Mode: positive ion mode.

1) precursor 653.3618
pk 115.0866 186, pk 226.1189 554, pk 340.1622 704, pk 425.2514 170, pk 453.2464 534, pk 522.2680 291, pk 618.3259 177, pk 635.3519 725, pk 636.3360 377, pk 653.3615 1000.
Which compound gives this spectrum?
Likely formula C29H48N8O9 ([M+H]+, ion C29H49N8O9+). Class: Carboxylic acids and derivatives. RT = 392 s.
Peak assignments: m/z 115.0866 C5H11N2O+; m/z 226.1189 C10H16N3O3+; m/z 618.3259 C29H44N7O8+ (H2O + NH3 lost); m/z 635.3519 C29H47N8O8+ (H2O lost); m/z 636.3360 C29H46N7O9+ (NH3 lost); m/z 653.3615 C29H49N8O9+ precursor

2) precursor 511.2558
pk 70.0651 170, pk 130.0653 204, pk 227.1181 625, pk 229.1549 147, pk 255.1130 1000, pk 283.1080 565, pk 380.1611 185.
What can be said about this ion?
Likely formula C27H34N4O6 ([M+H]+, ion C27H35N4O6+). RT = 400 s.
Peak assignments: m/z 70.0651 C4H8N+; m/z 130.0653 C9H8N+; m/z 227.1181 C14H15N2O+; m/z 229.1549 C11H21N2O3+; m/z 255.1130 C15H15N2O2+; m/z 283.1080 C16H15N2O3+; m/z 380.1611 C21H22N3O4+

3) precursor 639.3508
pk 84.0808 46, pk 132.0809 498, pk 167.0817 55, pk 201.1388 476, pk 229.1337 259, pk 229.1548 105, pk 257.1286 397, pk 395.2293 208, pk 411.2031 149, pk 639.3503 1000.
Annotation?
Likely formula C33H46N6O7 ([M+H]+, ion C33H47N6O7+). RT = 400 s.
Peak assignments: m/z 84.0808 C5H10N+; m/z 132.0809 C9H10N+; m/z 167.0817 C8H11N2O2+; m/z 201.1388 C13H17N2+; m/z 229.1337 C14H17N2O+; m/z 229.1548 C11H21N2O3+; m/z 257.1286 C15H17N2O2+; m/z 395.2293 C19H31N4O5+; m/z 411.2031 C22H27N4O4+; m/z 639.3503 C33H47N6O7+ precursor

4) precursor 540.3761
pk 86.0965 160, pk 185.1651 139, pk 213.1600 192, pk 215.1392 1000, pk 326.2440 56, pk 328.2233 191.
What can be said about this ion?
Likely formula C27H49N5O6 ([M+H]+, ion C27H50N5O6+). Class: Polypeptides. RT = 401 s.
Peak assignments: m/z 86.0965 C5H12N+; m/z 185.1651 C10H21N2O+; m/z 213.1600 C11H21N2O2+; m/z 215.1392 C10H19N2O3+; m/z 326.2440 C17H32N3O3+; m/z 328.2233 C16H30N3O4+

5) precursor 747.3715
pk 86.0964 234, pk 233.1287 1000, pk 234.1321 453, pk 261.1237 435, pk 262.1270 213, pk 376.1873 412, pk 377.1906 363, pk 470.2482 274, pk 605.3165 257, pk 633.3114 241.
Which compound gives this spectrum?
Likely formula C39H50N6O9 ([M+H]+, ion C39H51N6O9+). Class: Polypeptides. RT = 401 s.
Peak assignments: m/z 86.0964 C5H12N+; m/z 233.1287 C13H17N2O2+; m/z 261.1237 C14H17N2O3+; m/z 376.1873 C19H26N3O5+; m/z 605.3165 C30H45N4O9+

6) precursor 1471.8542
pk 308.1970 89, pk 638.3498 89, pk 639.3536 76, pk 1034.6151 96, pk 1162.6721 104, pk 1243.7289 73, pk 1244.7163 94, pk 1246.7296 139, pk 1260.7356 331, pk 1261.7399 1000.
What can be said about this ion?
Not annotated. RT = 403 s

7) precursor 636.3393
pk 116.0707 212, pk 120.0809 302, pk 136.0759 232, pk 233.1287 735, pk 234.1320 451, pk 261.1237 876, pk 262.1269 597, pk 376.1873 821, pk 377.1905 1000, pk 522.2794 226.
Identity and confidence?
Likely formula C34H45N5O7 ([M+H]+, ion C34H46N5O7+). RT = 410 s.
Peak assignments: m/z 116.0707 C5H10NO2+; m/z 120.0809 C8H10N+; m/z 136.0759 C8H10NO+; m/z 233.1287 C13H17N2O2+; m/z 261.1237 C14H17N2O3+; m/z 376.1873 C19H26N3O5+; m/z 377.1905 C14H27N5O7+•

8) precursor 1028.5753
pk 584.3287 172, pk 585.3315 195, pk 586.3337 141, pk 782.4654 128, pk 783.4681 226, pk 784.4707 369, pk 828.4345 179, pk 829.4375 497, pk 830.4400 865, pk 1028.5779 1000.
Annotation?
Unknown. RT = 410 s

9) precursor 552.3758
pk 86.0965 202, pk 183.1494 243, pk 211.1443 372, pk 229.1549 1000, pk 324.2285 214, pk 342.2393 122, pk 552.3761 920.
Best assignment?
Likely formula C28H49N5O6 ([M+H]+, ion C28H50N5O6+). RT = 411 s.
Possible structures for C28H49N5O6 [M+H]+ (probability): 33% CC(C)CC(N)C(=O)N1CCCC1C(=O)NC(CC(C)C)C(=O)N1CCCC1C(=O)NC(CC(C)C)C(=O)O; 10% CCC(C)C(N)C(=O)N1CCCC1C(=O)NC(C(=O)N1CCCC1C(=O)NC(C(=O)O)C(C)CC)C(C)CC (in silico); 57% none of these
Peak assignments: m/z 86.0965 C5H12N+; m/z 183.1494 C10H19N2O+; m/z 211.1443 C11H19N2O2+; m/z 229.1549 C11H21N2O3+; m/z 324.2285 C17H30N3O3+; m/z 342.2393 C17H32N3O4+; m/z 552.3761 C28H50N5O6+ precursor

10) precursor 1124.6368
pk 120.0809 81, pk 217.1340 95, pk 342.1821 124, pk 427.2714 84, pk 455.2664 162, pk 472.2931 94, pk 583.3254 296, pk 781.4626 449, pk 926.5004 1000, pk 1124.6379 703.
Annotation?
No annotation. RT = 420 s

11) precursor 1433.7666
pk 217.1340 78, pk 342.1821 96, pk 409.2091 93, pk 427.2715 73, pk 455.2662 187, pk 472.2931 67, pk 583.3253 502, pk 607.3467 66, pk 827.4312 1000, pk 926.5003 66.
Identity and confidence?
No annotation. RT = 425 s

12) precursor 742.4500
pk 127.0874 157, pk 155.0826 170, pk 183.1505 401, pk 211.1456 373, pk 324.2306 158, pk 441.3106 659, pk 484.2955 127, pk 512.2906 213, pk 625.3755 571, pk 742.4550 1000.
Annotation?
Not annotated. RT = 426 s

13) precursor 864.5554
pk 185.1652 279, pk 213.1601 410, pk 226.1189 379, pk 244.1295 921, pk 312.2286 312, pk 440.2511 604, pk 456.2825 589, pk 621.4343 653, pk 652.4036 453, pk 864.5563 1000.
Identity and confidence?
Likely formula C42H73N9O10 ([M+H]+, ion C42H74N9O10+). RT = 427 s.
Peak assignments: m/z 185.1652 C10H21N2O+; m/z 213.1601 C11H21N2O2+; m/z 226.1189 C10H16N3O3+; m/z 312.2286 C16H30N3O3+; m/z 864.5563 C42H74N9O10+ precursor

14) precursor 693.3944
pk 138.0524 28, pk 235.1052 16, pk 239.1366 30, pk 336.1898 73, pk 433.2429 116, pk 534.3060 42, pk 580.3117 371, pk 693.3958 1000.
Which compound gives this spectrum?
Likely formula C35H54N6O7 ([M+Na]+, ion C35H54N6NaO7+). Class: Polypeptides. RT = 429 s.
Possible structures for C35H54N6O7 [M+Na]+ (probability): 45% CC(C)CC(NC(=O)C(Cc1ccccc1)NC(=O)C1CCCN1C(=O)C1CCCN1C(=O)C(NC(=O)C(N)C(C)C)C(C)C)C(=O)O; 5% CCC(C)C(NC(=O)C(Cc1ccccc1)NC(=O)C1CCCN1C(=O)C1CCCN1C(=O)C(NC(=O)C(N)C(C)C)C(C)C)C(=O)O (in silico); 50% none of these
Peak assignments: m/z 138.0524 C5H9NNaO2+; m/z 235.1052 C10H16N2NaO3+; m/z 239.1366 C10H20N2NaO3+; m/z 336.1898 C15H27N3NaO4+; m/z 693.3958 C35H54N6NaO7+ precursor

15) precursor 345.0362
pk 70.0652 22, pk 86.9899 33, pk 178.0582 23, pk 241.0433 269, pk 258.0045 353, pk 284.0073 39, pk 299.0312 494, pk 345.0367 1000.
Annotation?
Likely formula C16H12N2O3S2 ([M+H]+, ion C16H13N2O3S2+). RT = 431 s.
Possible structures for C16H12N2O3S2 [M+H]+ (probability): 12% O=C(O)C1CSC(C2=NC3=CC(C=c4cc(O)ccc4=C3)S2)=N1; 10% COc1ccc2c(ccc3nc(C4=NC(C(=O)O)CS4)sc32)c1 (in silico); 3% O=C(O)C1CSC(c2cc(O)c3c(c2)Sc2ccccc2N3)=N1 (in silico); 75% none of these
Peak assignments: m/z 86.9899 C3H3OS+; m/z 241.0433 C13H9N2OS+; m/z 258.0045 C13H8NOS2+ (C3H5NO2 lost); m/z 299.0312 C15H11N2OS2+ (CH2O2 lost); m/z 345.0367 C16H13N2O3S2+ precursor

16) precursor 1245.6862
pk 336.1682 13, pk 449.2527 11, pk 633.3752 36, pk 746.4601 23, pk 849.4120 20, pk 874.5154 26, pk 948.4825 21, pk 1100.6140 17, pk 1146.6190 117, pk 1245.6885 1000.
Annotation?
Not annotated. RT = 433 s

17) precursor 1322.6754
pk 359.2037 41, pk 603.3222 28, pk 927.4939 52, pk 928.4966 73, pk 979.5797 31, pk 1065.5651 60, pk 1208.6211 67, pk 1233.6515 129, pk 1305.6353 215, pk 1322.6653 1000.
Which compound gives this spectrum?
Unknown. RT = 434 s

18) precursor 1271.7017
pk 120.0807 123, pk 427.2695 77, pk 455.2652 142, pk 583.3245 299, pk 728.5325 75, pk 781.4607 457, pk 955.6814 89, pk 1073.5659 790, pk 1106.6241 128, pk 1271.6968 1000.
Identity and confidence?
Unassigned. RT = 439 s

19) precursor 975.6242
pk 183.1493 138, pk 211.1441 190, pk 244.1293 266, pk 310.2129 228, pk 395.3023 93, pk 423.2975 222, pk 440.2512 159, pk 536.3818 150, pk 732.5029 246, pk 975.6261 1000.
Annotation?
Unassigned. RT = 445 s

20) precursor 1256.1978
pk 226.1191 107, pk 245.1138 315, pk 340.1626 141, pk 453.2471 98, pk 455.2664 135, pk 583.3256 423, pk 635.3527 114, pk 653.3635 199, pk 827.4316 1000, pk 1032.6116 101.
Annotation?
Not annotated. RT = 451 s

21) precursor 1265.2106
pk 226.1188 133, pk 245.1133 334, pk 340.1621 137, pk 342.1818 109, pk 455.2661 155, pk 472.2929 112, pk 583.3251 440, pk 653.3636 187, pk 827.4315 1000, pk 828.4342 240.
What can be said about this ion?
No confident match or formula. RT = 452 s

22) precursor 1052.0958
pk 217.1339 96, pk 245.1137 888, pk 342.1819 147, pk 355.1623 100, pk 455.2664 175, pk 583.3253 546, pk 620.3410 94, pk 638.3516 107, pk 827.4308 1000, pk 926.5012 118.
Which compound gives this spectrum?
No confident match or formula. RT = 452 s

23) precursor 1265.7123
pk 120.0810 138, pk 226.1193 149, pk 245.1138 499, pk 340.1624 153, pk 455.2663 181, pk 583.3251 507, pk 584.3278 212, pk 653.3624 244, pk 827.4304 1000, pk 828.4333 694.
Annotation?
Unassigned. RT = 453 s

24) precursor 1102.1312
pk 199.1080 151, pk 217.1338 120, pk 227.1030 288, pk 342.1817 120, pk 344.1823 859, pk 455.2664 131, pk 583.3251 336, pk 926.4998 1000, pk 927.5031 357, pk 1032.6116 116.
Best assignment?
No confident match or formula. RT = 454 s

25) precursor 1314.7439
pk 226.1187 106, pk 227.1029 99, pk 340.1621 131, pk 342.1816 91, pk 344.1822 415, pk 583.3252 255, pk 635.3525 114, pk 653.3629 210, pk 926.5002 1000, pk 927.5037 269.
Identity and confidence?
No confident match or formula. RT = 455 s

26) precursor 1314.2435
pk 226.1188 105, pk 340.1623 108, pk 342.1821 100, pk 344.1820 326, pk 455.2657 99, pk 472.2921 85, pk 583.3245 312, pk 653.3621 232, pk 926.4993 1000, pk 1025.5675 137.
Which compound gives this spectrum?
Not annotated. RT = 456 s

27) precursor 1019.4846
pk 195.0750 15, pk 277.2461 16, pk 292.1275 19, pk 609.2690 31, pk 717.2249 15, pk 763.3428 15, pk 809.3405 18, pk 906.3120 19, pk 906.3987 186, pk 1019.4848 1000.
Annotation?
Unassigned. RT = 461 s

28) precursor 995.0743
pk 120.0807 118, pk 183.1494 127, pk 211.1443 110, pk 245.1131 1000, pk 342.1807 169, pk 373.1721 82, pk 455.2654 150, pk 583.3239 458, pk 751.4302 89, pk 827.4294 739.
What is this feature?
No confident match or formula. RT = 461 s

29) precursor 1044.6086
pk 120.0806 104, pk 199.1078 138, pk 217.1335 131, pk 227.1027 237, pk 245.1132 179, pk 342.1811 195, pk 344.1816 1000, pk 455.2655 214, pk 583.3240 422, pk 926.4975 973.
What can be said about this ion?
Unknown. RT = 463 s

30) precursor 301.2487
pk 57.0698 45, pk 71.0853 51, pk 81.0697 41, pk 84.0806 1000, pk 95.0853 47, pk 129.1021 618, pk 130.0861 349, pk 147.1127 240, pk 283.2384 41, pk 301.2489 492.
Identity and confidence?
Lys-C10:0, C16H32N2O3, [M+H]+, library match (level 2). SMILES CCCCCCCCCC(=O)NC(CCCCN)C(=O)O Ambiguous: C10:0 N-Acyl Lysine (CCCCCCCCCC(=O)NCCCCC(N)C(=O)O) fits too. RT = 463 s.
Peak assignments: m/z 57.0698 C4H9+; m/z 71.0853 C5H11+; m/z 81.0697 C6H9+; m/z 84.0806 C5H10N+; m/z 95.0853 C7H11+; m/z 129.1021 C6H13N2O+; m/z 130.0861 C6H12NO2+; m/z 147.1127 C6H15N2O2+; m/z 283.2384 C16H31N2O2+ (H2O lost); m/z 301.2489 C16H33N2O3+ precursor

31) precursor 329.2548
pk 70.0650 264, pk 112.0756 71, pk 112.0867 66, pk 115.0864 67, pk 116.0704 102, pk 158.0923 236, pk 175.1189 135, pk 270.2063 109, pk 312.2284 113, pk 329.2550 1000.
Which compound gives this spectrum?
C16H32N4O3, seen as [M+H]+. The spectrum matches C10:0 N-Acyl Arginine, C(CCCCCCCC)C(=O)NC(CCCN=C(N)N)C(=O)O (MSI level 2). RT = 469 s.
Peak assignments: m/z 70.0650 C4H8N+; m/z 112.0867 C5H10N3+; m/z 115.0864 C5H11N2O+; m/z 116.0704 C5H10NO2+; m/z 158.0923 C6H12N3O2+; m/z 175.1189 C6H15N4O2+; m/z 270.2063 C15H28NO3+ (CH5N3 lost); m/z 312.2284 C16H30N3O3+ (NH3 lost); m/z 329.2550 C16H33N4O3+ precursor

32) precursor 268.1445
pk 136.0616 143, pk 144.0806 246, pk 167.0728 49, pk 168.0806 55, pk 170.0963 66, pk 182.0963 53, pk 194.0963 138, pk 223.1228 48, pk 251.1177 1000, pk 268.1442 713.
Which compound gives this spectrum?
Likely formula C16H17N3O ([M+H]+, ion C16H18N3O+). RT = 475 s.
Possible structures for C16H17N3O [M+H]+ (probability): 15% NC(=O)C1=CN2CCc3c([nH]c4ccccc34)C2CC1 (in silico); 85% none of these
Peak assignments: m/z 144.0806 C10H10N+; m/z 168.0806 C12H10N+; m/z 170.0963 C12H12N+ (C4H6N2O lost); m/z 182.0963 C13H12N+ (C3H6N2O lost); m/z 194.0963 C14H12N+ (C2H6N2O lost); m/z 223.1228 C15H15N2+ (CH3NO lost); m/z 251.1177 C16H15N2O+ (NH3 lost); m/z 268.1442 C16H18N3O+ precursor

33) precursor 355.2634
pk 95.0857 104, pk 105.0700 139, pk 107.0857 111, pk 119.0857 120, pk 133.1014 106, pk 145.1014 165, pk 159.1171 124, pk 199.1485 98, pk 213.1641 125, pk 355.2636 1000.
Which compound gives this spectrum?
Composition C24H35O2+; not identified further. Class: Steroids and steroid derivatives. RT = 477 s.
Peak assignments: m/z 95.0857 C7H11+; m/z 105.0700 C8H9+; m/z 107.0857 C8H11+; m/z 119.0857 C9H11+; m/z 133.1014 C10H13+; m/z 145.1014 C11H13+; m/z 159.1171 C12H15+; m/z 199.1485 C15H19+; m/z 213.1641 C16H21+; m/z 355.2636 C24H35O2+ precursor

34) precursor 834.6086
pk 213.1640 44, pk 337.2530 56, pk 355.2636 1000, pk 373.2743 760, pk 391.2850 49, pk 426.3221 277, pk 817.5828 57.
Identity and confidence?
Composition C48H84NO10+; not identified further. RT = 478 s.
Peak assignments: m/z 213.1640 C16H21+; m/z 337.2530 C24H33O+; m/z 355.2636 C24H35O2+; m/z 373.2743 C24H37O3+; m/z 391.2850 C24H39O4+; m/z 426.3221 C24H44NO5+; m/z 817.5828 C48H81O10+ (NH3 lost)

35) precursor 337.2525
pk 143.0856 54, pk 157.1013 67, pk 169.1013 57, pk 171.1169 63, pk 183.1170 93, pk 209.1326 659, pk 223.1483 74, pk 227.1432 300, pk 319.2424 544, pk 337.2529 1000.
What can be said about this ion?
Ion formula probably C24H33O+. RT = 479 s.
Peak assignments: m/z 143.0856 C11H11+; m/z 157.1013 C12H13+; m/z 169.1013 C13H13+; m/z 171.1169 C13H15+; m/z 183.1170 C14H15+; m/z 209.1326 C16H17+; m/z 223.1483 C17H19+; m/z 227.1432 C16H19O+; m/z 319.2424 C24H31+ (H2O lost); m/z 337.2529 C24H33O+ precursor

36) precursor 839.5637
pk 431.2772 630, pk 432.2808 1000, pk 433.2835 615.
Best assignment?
Composition C48H80NaO10+; not identified further. RT = 479 s.
Peak assignments: m/z 431.2772 C24H40NaO5+; m/z 432.2808 C33H36+•

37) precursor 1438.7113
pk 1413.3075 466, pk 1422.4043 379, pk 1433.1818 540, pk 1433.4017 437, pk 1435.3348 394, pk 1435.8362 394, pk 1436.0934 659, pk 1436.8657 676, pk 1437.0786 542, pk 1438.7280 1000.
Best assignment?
No annotation. RT = 484 s

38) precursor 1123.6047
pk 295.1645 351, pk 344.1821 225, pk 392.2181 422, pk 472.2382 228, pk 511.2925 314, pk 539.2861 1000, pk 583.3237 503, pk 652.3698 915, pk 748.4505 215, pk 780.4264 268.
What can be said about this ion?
Not annotated. RT = 486 s

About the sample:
Source: Bifidobacterium longum
Instrument: Orbitrap Fusion Lumos
Preparation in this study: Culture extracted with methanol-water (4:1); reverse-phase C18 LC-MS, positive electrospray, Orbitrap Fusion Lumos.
Extract: methanol-water (4:1)
Method: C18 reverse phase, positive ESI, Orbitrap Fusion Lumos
Time: 8 hours
Treatment: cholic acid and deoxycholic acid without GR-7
Material: culture
Dataset: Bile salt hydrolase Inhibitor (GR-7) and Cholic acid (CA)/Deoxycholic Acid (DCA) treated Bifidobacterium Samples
